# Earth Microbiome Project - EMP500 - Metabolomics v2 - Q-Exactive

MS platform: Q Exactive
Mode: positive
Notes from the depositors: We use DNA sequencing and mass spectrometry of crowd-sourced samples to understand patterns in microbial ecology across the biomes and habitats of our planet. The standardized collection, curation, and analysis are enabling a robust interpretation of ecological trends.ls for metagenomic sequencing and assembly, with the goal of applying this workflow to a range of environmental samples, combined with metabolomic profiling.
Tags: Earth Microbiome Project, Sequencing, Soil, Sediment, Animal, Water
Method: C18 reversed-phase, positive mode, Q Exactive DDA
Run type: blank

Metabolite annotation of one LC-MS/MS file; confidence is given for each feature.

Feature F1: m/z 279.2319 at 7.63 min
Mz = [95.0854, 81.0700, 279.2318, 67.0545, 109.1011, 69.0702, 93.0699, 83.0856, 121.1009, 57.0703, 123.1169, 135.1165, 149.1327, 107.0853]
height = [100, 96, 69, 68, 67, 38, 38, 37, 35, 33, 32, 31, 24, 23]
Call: The ion is C18H31O2+. Class: Fatty Acyls. Estimated probability 1.00.

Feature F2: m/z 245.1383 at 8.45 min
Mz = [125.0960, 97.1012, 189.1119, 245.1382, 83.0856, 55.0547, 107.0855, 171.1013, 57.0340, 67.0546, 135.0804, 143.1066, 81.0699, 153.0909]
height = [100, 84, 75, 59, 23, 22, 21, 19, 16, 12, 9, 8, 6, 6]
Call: Level 3: related to the [M+H]+ ion of Diethyl 2-methyl-3-oxosuccinate, CCOC(=O)C(=O)C(C)C(=O)OCC, with +C3H6 (+42.0470 Da). Likely C12H20O5, observed as [M+H]+. The link is tentative.

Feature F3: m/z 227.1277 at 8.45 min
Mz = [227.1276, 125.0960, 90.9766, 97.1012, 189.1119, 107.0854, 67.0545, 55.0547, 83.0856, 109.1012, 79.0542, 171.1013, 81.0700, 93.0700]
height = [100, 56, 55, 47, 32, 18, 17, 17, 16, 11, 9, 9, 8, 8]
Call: The ion is C12H19O4+. Estimated probability 0.99.

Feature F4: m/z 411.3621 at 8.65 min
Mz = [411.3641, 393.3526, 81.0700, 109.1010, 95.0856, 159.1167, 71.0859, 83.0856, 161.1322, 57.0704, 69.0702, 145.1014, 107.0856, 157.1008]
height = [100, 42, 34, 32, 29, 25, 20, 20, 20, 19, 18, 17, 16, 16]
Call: The ion is C29H47O+. Class: Steroids and steroid derivatives. Estimated probability 1.00.

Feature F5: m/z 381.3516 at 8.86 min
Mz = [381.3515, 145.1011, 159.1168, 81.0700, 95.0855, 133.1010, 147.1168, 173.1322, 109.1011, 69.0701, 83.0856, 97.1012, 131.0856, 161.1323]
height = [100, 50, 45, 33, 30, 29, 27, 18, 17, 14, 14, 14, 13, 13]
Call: The ion is C28H45+. Class: Steroids and steroid derivatives. Estimated probability 0.97.

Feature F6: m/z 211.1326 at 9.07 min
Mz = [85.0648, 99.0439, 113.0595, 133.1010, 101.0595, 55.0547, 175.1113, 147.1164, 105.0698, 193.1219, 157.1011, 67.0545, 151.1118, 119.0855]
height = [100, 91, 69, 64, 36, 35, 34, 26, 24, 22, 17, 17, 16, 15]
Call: The ion is C12H19O3+. Estimated probability 1.00.

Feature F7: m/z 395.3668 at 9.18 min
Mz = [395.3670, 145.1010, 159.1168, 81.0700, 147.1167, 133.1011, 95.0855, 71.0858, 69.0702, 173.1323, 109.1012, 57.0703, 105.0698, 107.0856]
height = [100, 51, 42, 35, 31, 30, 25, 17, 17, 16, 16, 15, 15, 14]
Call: The ion is C29H47+. Class: Steroids and steroid derivatives. Estimated probability 0.99.

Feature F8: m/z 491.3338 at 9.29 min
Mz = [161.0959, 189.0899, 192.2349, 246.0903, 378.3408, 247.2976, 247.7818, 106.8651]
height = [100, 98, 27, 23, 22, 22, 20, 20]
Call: No annotation.

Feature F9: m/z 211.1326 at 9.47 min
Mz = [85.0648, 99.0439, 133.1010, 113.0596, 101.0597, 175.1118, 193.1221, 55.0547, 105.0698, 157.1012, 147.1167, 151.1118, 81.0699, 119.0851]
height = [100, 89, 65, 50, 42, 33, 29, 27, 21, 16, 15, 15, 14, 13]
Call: The ion is C12H19O3+. Estimated probability 1.00.

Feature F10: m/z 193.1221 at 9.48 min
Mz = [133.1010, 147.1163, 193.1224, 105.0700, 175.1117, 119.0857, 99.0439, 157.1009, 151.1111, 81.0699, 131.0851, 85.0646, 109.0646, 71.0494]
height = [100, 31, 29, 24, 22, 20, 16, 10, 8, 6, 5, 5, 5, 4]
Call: The ion is C12H17O2+. Estimated probability 1.00. Co-elutes with F9, which gives this ion as a fragment: possibly formed in the source.
